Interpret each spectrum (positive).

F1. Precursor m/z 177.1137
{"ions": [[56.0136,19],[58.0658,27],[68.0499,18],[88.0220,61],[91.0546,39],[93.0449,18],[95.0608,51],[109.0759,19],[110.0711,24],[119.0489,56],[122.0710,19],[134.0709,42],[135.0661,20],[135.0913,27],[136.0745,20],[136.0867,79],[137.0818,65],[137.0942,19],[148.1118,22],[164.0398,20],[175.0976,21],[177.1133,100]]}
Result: Assigned ions: 137.0818 C6H9N4+, 136.0867 C7H10N3+, 135.0913 C8H11N2+, 134.0709 C7H8N3+, 95.0608 C5H7N2+, 91.0546 C7H7+. Composition C9H13N4+; not identified further. Observed at 5.3 min.

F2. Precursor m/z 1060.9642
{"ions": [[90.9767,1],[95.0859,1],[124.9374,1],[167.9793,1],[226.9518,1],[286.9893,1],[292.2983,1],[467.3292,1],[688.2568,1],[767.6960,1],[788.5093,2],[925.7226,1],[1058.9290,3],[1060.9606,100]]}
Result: Not annotated. Observed at 5.2 min.

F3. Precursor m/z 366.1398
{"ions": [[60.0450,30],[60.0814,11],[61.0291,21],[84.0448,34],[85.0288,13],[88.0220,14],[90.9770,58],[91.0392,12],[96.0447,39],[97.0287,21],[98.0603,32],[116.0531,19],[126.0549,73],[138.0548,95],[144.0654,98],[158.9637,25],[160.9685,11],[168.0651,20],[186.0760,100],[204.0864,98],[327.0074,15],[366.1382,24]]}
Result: Fragment formulas: 204.0864 C8H14NO5+, 186.0760 C8H12NO4+, 144.0654 C6H10NO3+, 138.0548 C7H8NO2+, 126.0549 C6H8NO2+, 96.0447 C5H6NO+. Composition C14H24NO10+; not identified further. Likely class: Organooxygen compounds. Observed at 5.6 min.

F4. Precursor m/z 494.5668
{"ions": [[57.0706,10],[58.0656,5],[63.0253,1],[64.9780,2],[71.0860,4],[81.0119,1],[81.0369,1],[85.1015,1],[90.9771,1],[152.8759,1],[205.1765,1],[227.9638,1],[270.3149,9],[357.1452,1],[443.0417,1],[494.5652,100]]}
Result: Fragment formulas: 58.0656 C3H8N+, 57.0706 C4H9+. Composition C34H72N+; not identified further. Observed at 5.5 min.
Chance of each structure for C34H72N [M]+: 0.18 Dihexadecyldimethylammonium, CCCCCCCCCCCCCCCC[N+](C)(C)CCCCCCCCCCCCCCCC; 0.82 something else

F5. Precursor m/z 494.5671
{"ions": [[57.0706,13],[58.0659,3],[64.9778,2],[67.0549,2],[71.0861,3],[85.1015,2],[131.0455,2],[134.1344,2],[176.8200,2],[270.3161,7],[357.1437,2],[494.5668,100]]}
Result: Assigned ions: 270.3161 C18H40N+, 71.0861 C5H11+, 58.0659 C3H8N+, 57.0706 C4H9+. Composition C34H72N+; not identified further. Likely class: Organonitrogen compounds. Observed at 4.9 min.
Chance of each structure for C34H72N [M]+: 0.17 Dihexadecyldimethylammonium, CCCCCCCCCCCCCCCC[N+](C)(C)CCCCCCCCCCCCCCCC; 0.83 something else

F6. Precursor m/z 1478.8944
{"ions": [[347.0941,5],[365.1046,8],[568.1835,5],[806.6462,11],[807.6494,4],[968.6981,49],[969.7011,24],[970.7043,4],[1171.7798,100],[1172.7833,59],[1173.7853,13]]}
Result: Unknown. Observed at 5.6 min.

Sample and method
MS platform: Q Exactive Plus
Preparation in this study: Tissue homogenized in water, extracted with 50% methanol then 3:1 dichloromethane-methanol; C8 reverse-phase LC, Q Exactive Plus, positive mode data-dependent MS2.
Run type: standard
Method: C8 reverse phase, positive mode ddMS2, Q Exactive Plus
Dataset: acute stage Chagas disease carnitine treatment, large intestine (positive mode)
